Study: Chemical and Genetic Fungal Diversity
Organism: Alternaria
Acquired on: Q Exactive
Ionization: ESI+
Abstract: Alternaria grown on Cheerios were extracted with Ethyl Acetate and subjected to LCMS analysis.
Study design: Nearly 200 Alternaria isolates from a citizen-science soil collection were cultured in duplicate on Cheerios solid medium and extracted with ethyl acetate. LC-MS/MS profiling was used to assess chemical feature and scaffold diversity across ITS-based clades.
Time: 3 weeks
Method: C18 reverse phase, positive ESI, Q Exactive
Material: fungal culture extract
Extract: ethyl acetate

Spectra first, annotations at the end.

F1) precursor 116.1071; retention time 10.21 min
55.0546 (3, C4H7+ loss of C2H7NO), 56.0499 (7, C3H6N+ loss of C3H8O), 57.0702 (25, C4H9+ loss of C2H5NO), 58.0655 (7, C3H8N+ loss of C3H6O), 59.0368 (6), 59.0606 (6), 60.0447 (7, C2H6NO+ loss of C4H8), 70.0653 (29, C4H8N+ loss of C2H6O), 71.0604 (6), 72.0444 (6, C3H6NO+ loss of C3H8), 72.0808 (15, C4H10N+ loss of C2H4O), 73.0760 (12), 74.0601 (5, C3H8NO+ loss of C3H6), 75.0554 (18), 85.0396 (4), 88.0757 (3, C4H10NO+ loss of C2H4), 98.0603 (4), 98.0965 (9, C6H12N+ loss of H2O), 99.0918 (3), 100.0395 (5), 100.0756 (3, C5H10NO+ loss of CH4), 116.1070 (100, C6H14NO+ precursor)
F2) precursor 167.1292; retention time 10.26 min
56.0498 (2), 59.0607 (4), 70.0653 (3), 79.0543 (2), 83.0604 (4, C4H7N2+ loss of C4H8N2), 84.0809 (2), 85.0761 (3), 97.0760 (2), 98.0714 (2), 109.0761 (6, C6H9N2+ loss of C2H6N2), 111.0917 (3), 112.0870 (2), 121.1013 (3), 122.0714 (2), 124.0870 (15, C6H10N3+ loss of C2H5N), 125.0598 (4), 125.0823 (100, C5H9N4+ loss of C3H6), 126.0660 (2), 126.0860 (3), 126.1026 (5, C6H12N3+ loss of C2H3N), 150.1026 (8, C8H12N3+ loss of NH3), 167.1290 (12, C8H15N4+ precursor)
F3) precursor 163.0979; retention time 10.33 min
54.0342 (37, C3H4N+), 68.0497 (2), 80.0369 (3), 81.0448 (46, C4H5N2+ loss of C4H6N2), 82.0526 (50), 83.0605 (2), 95.0604 (10, C5H7N2+ loss of C3H4N2), 97.0761 (3), 98.0714 (3), 105.0336 (5), 120.0558 (4, C6H6N3+ loss of C2H5N), 121.0637 (8), 121.0762 (4), 122.0714 (96, C6H8N3+ loss of C2H3N), 123.0553 (2), 123.0793 (57, C6H9N3+•), 124.0826 (2), 135.1043 (5), 136.0871 (31, C7H10N3+ loss of HCN), 140.0819 (19), 146.0715 (3), 163.0979 (100, C8H11N4+ precursor)
F4) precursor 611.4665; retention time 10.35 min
69.0700 (20, C5H9+), 81.0700 (82, C6H9+), 93.0700 (27, C7H9+), 95.0856 (87, C7H11+), 107.0856 (54, C8H11+), 109.1013 (70, C8H13+), 119.0856 (30, C9H11+), 121.1013 (56, C9H13+), 123.0441 (100, C7H7O2+), 133.1013 (23, C10H13+), 135.1169 (49, C10H15+), 185.0962 (22, C13H13O+), 191.1796 (45, C14H23+), 203.1068 (28, C13H15O2+), 221.1170 (31, C13H17O3+), 295.2057 (28, C21H27O+), 313.2162 (42, C21H29O2+), 331.2267 (50, C21H31O3+), 349.2372 (67, C21H33O4+), 471.4199 (29, C32H55O2+), 593.4567 (31, C39H61O4+ loss of H2O), 611.4661 (71, C39H63O5+ precursor)
F5) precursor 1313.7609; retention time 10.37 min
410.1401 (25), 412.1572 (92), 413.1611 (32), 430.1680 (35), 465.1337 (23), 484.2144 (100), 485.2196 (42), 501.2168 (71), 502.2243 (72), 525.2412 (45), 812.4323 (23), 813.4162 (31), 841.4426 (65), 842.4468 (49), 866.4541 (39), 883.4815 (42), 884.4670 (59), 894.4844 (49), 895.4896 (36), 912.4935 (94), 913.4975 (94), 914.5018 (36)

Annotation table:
F1 (116.1071): The ion is C6H14NO+. (p = 1.00)
F2 (167.1292): The ion is C8H15N4+.
F3 (163.0979): The ion is C8H11N4+.
F4 (611.4665): Best ion formula, uncertain: C39H63O5+. This ion alone may not settle the call. (p = 0.74)
F5 (1313.7609): No annotation.
